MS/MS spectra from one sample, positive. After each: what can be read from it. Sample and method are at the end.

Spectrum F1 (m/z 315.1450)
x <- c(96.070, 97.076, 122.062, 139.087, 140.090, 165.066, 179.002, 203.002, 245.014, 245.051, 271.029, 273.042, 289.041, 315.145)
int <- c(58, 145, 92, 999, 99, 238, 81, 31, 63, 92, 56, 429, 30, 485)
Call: No annotation. Observed at 2.4 min.

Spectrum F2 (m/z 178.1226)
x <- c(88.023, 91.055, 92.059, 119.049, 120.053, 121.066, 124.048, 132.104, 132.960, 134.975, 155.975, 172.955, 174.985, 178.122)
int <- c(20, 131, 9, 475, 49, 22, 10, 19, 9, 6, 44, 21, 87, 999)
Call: Fragments: 121.066 C8H9O+, 119.049 C8H7O+, 91.055 C7H7+. The ion is C11H16NO+. (p = 1.00). Observed at 2.4 min.

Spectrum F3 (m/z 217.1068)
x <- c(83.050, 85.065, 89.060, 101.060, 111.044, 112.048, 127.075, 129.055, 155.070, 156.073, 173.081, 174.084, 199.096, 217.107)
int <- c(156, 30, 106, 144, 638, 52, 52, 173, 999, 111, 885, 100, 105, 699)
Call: Fragment formulas: 173.081 C8H13O4+, 155.070 C8H11O3+, 129.055 C6H9O3+, 111.044 C6H7O2+. The ion is C10H17O5+. (p = 0.99). Observed at 2.5 min.

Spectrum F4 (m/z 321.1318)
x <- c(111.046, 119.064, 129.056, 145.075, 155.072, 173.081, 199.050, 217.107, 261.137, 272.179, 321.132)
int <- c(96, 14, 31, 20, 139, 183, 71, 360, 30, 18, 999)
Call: Unassigned. Observed at 2.5 min.

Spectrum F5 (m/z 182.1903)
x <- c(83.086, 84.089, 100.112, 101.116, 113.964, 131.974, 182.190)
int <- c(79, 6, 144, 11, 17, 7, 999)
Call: The ion is C12H24N+. Class: Organonitrogen compounds. (p = 1.00). Observed at 2.5 min.

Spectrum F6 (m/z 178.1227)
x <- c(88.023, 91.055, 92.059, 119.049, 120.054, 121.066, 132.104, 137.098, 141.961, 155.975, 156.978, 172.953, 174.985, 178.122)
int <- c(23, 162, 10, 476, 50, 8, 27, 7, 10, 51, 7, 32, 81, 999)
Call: Main product ions: 119.049 C8H7O+, 91.055 C7H7+. The ion is C11H16NO+. (p = 1.00). Observed at 2.5 min.

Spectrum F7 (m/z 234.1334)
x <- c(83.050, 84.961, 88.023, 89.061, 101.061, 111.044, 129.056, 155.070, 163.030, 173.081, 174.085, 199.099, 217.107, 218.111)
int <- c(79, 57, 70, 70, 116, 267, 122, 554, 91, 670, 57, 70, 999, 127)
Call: The ion is C10H20NO5+. (p = 1.00). Observed at 2.5 min.

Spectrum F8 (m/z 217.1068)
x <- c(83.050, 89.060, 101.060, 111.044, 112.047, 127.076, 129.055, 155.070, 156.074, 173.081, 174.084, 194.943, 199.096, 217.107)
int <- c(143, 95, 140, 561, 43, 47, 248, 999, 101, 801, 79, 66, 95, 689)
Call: The ion is C10H17O5+. (p = 0.99). Observed at 2.6 min.

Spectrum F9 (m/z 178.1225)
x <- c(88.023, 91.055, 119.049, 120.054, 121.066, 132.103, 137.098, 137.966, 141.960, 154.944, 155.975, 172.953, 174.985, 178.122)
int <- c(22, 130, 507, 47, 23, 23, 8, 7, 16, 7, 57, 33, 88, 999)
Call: Assigned ions: 121.066 C8H9O+, 119.049 C8H7O+, 91.055 C7H7+. The ion is C11H16NO+. (p = 1.00). Observed at 2.6 min.

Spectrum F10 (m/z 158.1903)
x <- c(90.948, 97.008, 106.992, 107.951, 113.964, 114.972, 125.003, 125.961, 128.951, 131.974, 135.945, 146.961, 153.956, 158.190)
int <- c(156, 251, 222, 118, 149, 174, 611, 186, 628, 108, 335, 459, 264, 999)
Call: Not annotated. Observed at 2.6 min.

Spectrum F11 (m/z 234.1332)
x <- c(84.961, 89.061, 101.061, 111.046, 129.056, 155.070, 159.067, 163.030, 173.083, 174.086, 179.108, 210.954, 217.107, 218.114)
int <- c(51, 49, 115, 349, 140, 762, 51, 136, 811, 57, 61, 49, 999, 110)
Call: The ion is C10H20NO5+. (p = 1.00). Observed at 2.6 min.

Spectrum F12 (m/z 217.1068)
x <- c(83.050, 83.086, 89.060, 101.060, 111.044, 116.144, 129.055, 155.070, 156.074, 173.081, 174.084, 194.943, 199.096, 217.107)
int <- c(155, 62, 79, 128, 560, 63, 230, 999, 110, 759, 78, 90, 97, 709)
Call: Fragments: 173.081 C8H13O4+, 155.070 C8H11O3+, 129.055 C6H9O3+, 111.044 C6H7O2+. The ion is C10H17O5+. (p = 0.99). Observed at 2.7 min.

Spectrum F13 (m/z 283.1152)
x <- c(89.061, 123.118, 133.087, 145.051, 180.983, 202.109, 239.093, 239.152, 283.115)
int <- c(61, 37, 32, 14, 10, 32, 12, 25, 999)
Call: C12H20NaO6+; most likely C12H20O6 as [M+Na]+. No structure assigned. This ion alone may not settle the call. (p = 0.92). Observed at 2.7 min.

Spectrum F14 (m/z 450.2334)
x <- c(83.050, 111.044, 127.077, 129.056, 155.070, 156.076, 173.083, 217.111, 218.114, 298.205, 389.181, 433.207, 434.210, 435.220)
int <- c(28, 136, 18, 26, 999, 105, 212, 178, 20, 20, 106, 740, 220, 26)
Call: The ion is C20H36NO10+. (p = 0.99). Observed at 2.7 min.

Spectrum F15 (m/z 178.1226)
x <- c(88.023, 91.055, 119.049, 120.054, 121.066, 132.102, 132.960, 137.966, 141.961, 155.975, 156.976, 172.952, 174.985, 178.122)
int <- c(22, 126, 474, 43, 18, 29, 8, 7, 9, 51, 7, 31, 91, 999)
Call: Fragment formulas: 119.049 C8H7O+, 91.055 C7H7+. The ion is C11H16NO+. (p = 1.00). Observed at 2.7 min.

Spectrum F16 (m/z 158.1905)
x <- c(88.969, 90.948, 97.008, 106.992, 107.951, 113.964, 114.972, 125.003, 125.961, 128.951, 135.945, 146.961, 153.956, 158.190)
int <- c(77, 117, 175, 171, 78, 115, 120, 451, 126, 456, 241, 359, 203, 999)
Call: Not annotated. Observed at 2.7 min.

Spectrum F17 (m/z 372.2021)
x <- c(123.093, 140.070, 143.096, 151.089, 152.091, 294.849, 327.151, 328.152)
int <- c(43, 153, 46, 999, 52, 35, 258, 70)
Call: Not annotated. Observed at 2.7 min.

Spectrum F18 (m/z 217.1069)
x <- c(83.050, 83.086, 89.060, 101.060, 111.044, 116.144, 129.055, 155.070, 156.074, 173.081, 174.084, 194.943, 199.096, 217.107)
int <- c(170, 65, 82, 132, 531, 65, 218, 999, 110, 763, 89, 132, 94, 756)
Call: The ion is C10H17O5+. (p = 0.99). Observed at 2.8 min.

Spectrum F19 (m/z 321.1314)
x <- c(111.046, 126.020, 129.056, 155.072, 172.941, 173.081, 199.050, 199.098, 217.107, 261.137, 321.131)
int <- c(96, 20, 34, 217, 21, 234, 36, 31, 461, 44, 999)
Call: Not annotated. Observed at 2.8 min.

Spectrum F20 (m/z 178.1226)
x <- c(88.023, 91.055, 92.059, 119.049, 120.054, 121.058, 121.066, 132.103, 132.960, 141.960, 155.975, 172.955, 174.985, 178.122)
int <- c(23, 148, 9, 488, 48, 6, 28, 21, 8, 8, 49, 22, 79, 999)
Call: The ion is C11H16NO+. (p = 1.00). Observed at 2.8 min.

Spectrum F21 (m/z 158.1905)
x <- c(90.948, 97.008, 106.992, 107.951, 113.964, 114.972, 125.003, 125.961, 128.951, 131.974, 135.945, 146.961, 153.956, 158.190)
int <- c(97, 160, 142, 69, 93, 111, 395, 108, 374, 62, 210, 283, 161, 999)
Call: No annotation. Observed at 2.8 min.

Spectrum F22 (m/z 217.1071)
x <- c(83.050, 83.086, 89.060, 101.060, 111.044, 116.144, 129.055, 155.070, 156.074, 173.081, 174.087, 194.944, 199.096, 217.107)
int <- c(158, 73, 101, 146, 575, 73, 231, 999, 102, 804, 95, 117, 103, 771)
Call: The ion is C10H17O5+. (p = 0.99). Observed at 2.9 min.

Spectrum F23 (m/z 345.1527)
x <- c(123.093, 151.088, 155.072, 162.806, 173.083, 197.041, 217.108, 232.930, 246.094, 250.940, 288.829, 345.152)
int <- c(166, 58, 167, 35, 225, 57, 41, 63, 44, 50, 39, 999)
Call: No confident match or formula. Observed at 2.9 min.

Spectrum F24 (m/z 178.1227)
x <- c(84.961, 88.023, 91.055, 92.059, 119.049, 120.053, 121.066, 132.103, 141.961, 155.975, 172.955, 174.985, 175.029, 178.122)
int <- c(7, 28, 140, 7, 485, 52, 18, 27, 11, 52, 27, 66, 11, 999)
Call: Assigned ions: 119.049 C8H7O+, 91.055 C7H7+. The ion is C11H16NO+. (p = 1.00). Observed at 2.9 min.

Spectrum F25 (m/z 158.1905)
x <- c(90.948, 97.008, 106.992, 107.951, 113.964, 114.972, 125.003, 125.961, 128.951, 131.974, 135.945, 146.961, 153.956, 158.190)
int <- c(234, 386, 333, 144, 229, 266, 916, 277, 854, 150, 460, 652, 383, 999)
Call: No annotation. Observed at 2.9 min.

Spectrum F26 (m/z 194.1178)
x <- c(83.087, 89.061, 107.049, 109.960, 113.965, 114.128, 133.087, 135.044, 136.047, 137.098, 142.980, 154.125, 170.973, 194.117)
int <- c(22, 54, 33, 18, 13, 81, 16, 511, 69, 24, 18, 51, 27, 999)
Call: The ion is C11H16NO2+. (p = 0.99). Observed at 2.9 min.

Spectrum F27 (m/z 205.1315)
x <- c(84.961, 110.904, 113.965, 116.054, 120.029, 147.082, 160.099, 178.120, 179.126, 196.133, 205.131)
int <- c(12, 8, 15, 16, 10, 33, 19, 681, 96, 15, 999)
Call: The ion is C10H18N2NaO+. (p = 0.94). Observed at 2.9 min.

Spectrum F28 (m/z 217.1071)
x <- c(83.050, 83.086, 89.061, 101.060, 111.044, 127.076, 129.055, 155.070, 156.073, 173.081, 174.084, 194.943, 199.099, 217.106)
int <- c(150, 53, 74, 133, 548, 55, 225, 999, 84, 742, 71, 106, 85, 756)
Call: Fragment formulas: 173.081 C8H13O4+, 155.070 C8H11O3+, 129.055 C6H9O3+, 111.044 C6H7O2+, 101.060 C5H9O2+, 83.050 C5H7O+. The ion is C10H17O5+. (p = 0.99). Observed at 3.0 min.

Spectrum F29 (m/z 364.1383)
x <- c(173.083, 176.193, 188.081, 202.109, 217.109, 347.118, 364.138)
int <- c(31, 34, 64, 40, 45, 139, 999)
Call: Unknown. Observed at 3.0 min.

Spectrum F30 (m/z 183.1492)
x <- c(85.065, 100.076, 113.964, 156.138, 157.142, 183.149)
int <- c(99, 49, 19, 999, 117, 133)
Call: C10H19N2O+; most likely C10H18N2O as [M+H]+. No structure assigned. (p = 0.99). Observed at 3.0 min.

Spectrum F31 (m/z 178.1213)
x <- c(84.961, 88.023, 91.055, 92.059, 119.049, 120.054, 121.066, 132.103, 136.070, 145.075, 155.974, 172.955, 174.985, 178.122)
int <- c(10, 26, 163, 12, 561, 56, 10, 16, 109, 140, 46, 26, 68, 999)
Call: Peaks explained: 119.049 C8H7O+, 91.055 C7H7+. The ion is C11H16NO+. (p = 1.00). Observed at 3.0 min.

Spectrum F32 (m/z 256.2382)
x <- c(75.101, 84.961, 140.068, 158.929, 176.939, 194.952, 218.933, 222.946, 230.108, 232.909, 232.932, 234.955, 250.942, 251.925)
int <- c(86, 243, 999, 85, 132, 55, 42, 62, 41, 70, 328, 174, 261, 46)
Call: Unassigned. Observed at 3.0 min.

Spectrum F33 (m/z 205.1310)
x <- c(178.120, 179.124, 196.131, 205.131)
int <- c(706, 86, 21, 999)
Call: The ion is C10H18N2NaO+. (p = 0.94). Observed at 3.0 min.

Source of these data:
Sample origin: Homo sapiens
Acquired on: Q Exactive
Study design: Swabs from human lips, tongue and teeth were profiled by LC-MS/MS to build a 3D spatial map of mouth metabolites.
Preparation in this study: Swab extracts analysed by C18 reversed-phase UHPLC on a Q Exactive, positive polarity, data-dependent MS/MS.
Material: mouth swab
Method: C18 RP-UHPLC, Q Exactive, positive mode
Study: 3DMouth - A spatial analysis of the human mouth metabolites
